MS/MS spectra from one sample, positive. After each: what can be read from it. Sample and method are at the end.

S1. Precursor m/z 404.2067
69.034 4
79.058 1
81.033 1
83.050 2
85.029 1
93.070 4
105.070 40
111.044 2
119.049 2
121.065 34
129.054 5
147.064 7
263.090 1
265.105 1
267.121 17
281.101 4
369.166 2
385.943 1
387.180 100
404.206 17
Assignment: Ion C22H30NO6+, likely [M+NH4]+ of C22H26O6; structure open. It comes off at 0.5 min.
Candidates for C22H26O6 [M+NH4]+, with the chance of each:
Cc1ccc(C2OC3COC(c4ccc(C)cc4)OC3C(C(O)CO)O2)cc1, p=0.47
Cc1cccc(C2OC3COC(c4cccc(C)c4)OC3C(C(O)CO)O2)c1, p=0.06
Cc1ccccc1C1OC2COC(c3ccccc3C)OC2C(C(O)CO)O1, p=0.05
Cc1ccc(C2OCC(C3OC(c4ccc(C)cc4)OC3C(O)CO)O2)cc1, p=0.04
none of these, p=0.38

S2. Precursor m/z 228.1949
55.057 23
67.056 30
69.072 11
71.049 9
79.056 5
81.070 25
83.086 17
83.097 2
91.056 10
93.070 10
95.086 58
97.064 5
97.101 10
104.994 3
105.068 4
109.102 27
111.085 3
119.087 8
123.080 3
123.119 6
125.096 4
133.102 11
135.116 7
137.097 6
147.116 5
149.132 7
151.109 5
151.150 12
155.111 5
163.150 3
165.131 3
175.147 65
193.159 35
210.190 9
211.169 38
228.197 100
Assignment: Composition C13H26NO2+; not identified further. Class: Fatty Acyls. It comes off at 0.5 min.

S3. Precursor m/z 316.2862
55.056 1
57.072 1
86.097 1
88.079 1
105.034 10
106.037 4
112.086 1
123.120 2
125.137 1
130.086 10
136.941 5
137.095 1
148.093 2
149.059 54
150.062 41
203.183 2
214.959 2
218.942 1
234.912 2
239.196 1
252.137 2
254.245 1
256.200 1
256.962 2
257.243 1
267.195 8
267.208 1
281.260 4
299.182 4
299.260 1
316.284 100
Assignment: No annotation. It comes off at 0.7 min.

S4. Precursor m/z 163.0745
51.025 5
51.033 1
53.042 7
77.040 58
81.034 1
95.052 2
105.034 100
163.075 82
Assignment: Composition C10H11O2+; not identified further. It comes off at 1.0 min.
Candidates, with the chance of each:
Allyl benzoate, C=CCOC(=O)c1ccccc1 as [M+H]+, p=0.32
Benzoylacetone, CC(=O)CC(=O)c1ccccc1 as [M+H]+, p=0.07
cyclopropyl benzoate, O=C(OC1CC1)c1ccccc1 as [M+H]+, p=0.04
3-hydroxypropyl benzoate, O=C(OCCCO)c1ccccc1 as [M+H-H2O]+, p=0.03
2-hydroxypropyl benzoate, CC(O)COC(=O)c1ccccc1 as [M+H-H2O]+, p=0.03
none of these, p=0.51

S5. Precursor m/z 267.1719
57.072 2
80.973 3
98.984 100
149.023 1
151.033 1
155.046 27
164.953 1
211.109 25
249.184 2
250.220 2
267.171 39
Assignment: Tributyl phosphate, CCCCOP(=O)(OCCCC)OCCCC; C12H27O4P, [M+H]+. No standard was run. Class: Organic phosphoric acids and derivatives. It comes off at 1.1 min.
Candidates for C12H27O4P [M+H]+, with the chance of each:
Tributyl phosphate, CCCCOP(=O)(OCCCC)OCCCC, p=0.92
none of these, p=0.08

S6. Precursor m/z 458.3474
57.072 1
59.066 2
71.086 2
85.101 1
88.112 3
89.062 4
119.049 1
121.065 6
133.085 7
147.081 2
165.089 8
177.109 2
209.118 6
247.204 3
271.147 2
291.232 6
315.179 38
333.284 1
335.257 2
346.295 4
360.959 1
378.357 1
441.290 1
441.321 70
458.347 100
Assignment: Ion C25H48NO6+, likely [M+NH4]+ of C25H44O6; structure open. Class: Benzene and substituted derivatives. It comes off at 1.5 min.
Candidates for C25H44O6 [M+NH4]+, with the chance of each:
CCCCCCC(C)(C)c1ccc(OCCOCCOCCOCCOCCO)cc1, p=0.50
CCCCCCCCCc1ccc(OCCOCCOCCOCCOCCO)cc1, p=0.06
CCC(C)CCC(CC)c1ccc(OCCOCCOCCOCCOCCO)cc1, p=0.04
CCCCCC(C)(CC)c1ccc(OCCOCCOCCOCCOCCO)cc1, p=0.04
none of these, p=0.36

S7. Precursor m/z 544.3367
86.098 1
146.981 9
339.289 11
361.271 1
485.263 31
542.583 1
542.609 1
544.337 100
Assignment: Ion C26H52NNaO7P+, likely [M+Na]+ of C26H52NO7P; structure open. Class: Glycerophospholipids. It comes off at 1.6 min.

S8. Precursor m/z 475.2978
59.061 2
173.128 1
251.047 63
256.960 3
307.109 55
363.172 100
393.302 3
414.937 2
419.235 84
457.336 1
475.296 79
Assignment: Ion C28H44O4P+, likely [M+H]+ of C28H43O4P; structure open. Class: Organic phosphoric acids and derivatives. It comes off at 1.7 min.
Candidates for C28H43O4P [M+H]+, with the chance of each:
bis(2,4-ditert-butylphenyl) hydrogen phosphate, CC(C)(C)c1ccc(OP(=O)(O)Oc2ccc(C(C)(C)C)cc2C(C)(C)C)c(C(C)(C)C)c1, p=0.42
none of these, p=0.58

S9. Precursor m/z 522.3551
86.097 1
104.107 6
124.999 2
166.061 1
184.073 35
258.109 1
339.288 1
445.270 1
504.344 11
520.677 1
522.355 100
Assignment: Level 3: LPC 18:1 | C26H52NO7P | [M+H]+. Double-bond position and branching are not determined. It comes off at 1.8 min.

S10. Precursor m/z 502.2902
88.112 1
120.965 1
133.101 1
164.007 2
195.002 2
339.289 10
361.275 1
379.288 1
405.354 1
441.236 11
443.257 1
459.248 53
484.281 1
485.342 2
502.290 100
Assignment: C23H46NO7P, seen as [M+Na]+: LPE 18:1. Compound class: lysophosphatidylethanolamine. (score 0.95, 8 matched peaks). It comes off at 1.8 min.

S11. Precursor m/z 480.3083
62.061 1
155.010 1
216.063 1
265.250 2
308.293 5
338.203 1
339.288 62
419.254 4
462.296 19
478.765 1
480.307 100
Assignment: [M+H]+ of LPE 18:1, C23H46NO7P (rule-based lipid annotation). It comes off at 1.9 min.

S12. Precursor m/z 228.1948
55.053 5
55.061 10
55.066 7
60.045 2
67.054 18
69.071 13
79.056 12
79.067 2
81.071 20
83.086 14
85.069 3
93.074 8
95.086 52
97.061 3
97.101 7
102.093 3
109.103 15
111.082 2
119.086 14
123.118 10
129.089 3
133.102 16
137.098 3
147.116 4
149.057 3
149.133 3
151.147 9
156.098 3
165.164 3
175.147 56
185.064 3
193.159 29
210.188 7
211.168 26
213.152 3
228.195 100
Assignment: Composition C13H26NO2+; not identified further. Class: Fatty Acyls. It comes off at 1.9 min.

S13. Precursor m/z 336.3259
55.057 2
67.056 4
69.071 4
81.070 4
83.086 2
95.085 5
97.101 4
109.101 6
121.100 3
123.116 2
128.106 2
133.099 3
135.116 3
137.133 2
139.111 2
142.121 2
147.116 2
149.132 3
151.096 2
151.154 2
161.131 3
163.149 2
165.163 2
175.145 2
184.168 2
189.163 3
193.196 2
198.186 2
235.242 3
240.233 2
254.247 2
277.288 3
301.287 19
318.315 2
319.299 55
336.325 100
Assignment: Composition C22H42NO+; not identified further. It comes off at 1.9 min.

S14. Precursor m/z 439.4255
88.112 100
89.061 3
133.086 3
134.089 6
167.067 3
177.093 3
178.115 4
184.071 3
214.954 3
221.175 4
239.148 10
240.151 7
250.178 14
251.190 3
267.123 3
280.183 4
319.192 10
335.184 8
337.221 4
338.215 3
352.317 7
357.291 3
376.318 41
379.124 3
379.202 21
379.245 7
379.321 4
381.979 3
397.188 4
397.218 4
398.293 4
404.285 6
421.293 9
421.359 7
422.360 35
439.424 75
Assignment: No annotation. It comes off at 2.2 min.

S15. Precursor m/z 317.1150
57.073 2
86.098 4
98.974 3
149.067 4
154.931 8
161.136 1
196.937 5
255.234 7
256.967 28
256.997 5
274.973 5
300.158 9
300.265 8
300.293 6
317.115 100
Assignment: Unknown. It comes off at 2.2 min.

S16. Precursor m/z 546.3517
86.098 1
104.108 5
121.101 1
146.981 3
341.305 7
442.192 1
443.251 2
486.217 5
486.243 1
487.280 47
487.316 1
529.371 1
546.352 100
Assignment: [M+Na]+ of LPC 18:0, C26H54NO7P; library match, given at the level the spectrum supports. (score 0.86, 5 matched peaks). It comes off at 2.5 min.

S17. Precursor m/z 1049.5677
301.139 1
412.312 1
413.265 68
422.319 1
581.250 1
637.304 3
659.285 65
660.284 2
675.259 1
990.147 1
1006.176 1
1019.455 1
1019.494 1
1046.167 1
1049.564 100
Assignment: Unknown. It comes off at 2.6 min.

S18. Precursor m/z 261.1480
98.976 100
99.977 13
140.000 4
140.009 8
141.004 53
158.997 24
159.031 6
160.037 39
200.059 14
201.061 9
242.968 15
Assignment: Not annotated. It comes off at 2.8 min.

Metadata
Species: Homo sapiens
This injection: material: cells; treatment: oleic acid; medium: delipidated serum DMEM; strain: Huh7 Lok cell line; time: 24 h; method: QTOF positive mode; dose: 200 uM; genotype: GCKR knockdown
Study: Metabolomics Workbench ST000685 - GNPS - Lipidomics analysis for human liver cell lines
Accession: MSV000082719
